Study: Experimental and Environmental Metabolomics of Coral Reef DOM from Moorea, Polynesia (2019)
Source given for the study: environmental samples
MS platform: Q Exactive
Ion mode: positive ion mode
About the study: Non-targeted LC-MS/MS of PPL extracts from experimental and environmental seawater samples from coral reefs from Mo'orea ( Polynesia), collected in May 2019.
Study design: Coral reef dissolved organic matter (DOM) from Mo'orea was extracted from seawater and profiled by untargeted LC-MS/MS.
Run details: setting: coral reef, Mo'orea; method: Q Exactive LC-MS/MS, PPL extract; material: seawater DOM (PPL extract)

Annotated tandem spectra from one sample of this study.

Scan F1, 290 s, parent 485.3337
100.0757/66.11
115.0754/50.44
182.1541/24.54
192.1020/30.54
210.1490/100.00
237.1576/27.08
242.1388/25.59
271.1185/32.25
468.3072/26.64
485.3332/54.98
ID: C24H45N4O6+; most likely C24H44N4O6 as [M+H]+. No structure assigned.
Annotated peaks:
  m/z 485.3332 C24H45N4O6+ precursor
  m/z 468.3072 C24H42N3O6+ (NH3 lost)
  m/z 271.1185 C13H19O6+
  m/z 242.1388 C12H20NO4+
  m/z 210.1490 C12H20NO2+
  m/z 192.1020 C11H14NO2+
  m/z 182.1541 C11H20NO+
  m/z 115.0754 C6H11O2+
  m/z 100.0757 C5H10NO+

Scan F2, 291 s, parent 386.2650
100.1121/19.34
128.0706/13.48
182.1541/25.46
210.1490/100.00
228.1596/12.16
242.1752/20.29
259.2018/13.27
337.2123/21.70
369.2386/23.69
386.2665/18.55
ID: C19H36N3O5+; most likely C19H35N3O5 as [M+H]+. No structure assigned.
Annotated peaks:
  m/z 386.2665 C19H36N3O5+ precursor
  m/z 369.2386 C19H33N2O5+ (NH3 lost)
  m/z 337.2123 C18H29N2O4+ (CH7NO lost)
  m/z 259.2018 C13H27N2O3+ (C6H9NO2 lost)
  m/z 242.1752 C13H24NO3+ (C6H12N2O2 lost)
  m/z 228.1596 C12H22NO3+ (C7H14N2O2 lost)
  m/z 210.1490 C12H20NO2+ (C7H16N2O3 lost)
  m/z 182.1541 C11H20NO+
  m/z 128.0706 C6H10NO2+
  m/z 100.1121 C6H14N+

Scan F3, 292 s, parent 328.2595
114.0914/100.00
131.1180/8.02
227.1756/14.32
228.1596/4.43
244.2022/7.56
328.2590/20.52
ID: C17H34N3O3+; most likely C17H33N3O3 as [M+H]+. No structure assigned. Class: Fatty Acyls.
Annotated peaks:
  m/z 328.2590 C17H34N3O3+ precursor
  m/z 244.2022 C12H26N3O2+ (C5H8O lost)
  m/z 228.1596 C12H22NO3+ (C5H12N2 lost)
  m/z 227.1756 C12H23N2O2+ (C5H11NO lost)
  m/z 131.1180 C6H15N2O+ (C11H19NO2 lost)
  m/z 114.0914 C6H12NO+

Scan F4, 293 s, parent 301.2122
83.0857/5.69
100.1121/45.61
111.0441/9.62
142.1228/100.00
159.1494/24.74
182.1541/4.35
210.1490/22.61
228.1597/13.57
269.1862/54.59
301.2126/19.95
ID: C15H29N2O4+; most likely C15H28N2O4 as [M+H]+. No structure assigned. Class: Fatty Acyls.
Annotated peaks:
  m/z 301.2126 C15H29N2O4+ precursor
  m/z 269.1862 C14H25N2O3+ (CH4O lost)
  m/z 228.1597 C12H22NO3+ (C3H7NO lost)
  m/z 210.1490 C12H20NO2+ (C3H9NO2 lost)
  m/z 182.1541 C11H20NO+ (C4H9NO3 lost)
  m/z 159.1494 C8H19N2O+ (C7H10O3 lost)
  m/z 142.1228 C8H16NO+ (C7H13NO3 lost)
  m/z 111.0441 C6H7O2+ (C9H22N2O2 lost)
  m/z 100.1121 C6H14N+
  m/z 83.0857 C6H11+
Chance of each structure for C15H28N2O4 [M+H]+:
  CC(=O)NCCCCCCNC(=O)CCCCCC(=O)O (in silico) 6%
  COC(=O)CCCCC(=O)NCCCCCCNC(C)=O (in silico) 6%
  not listed 88%

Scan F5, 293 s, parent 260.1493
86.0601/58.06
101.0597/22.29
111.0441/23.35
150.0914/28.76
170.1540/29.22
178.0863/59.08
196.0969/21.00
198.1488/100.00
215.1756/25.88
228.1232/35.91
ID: The ion is C12H22NO5+.
Annotated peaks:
  m/z 228.1232 C11H18NO4+ (CH4O lost)
  m/z 198.1488 C11H20NO2+ (CH2O3 lost)
  m/z 196.0969 C10H14NO3+ (C2H8O2 lost)
  m/z 178.0863 C10H12NO2+ (C2H10O3 lost)
  m/z 170.1540 C10H20NO+ (C2H2O4 lost)
  m/z 150.0914 C9H12NO+ (C3H10O4 lost)
  m/z 111.0441 C6H7O2+ (C6H15NO3 lost)
  m/z 101.0597 C5H9O2+ (C7H13NO3 lost)
  m/z 86.0601 C4H8NO+ (C8H14O4 lost)
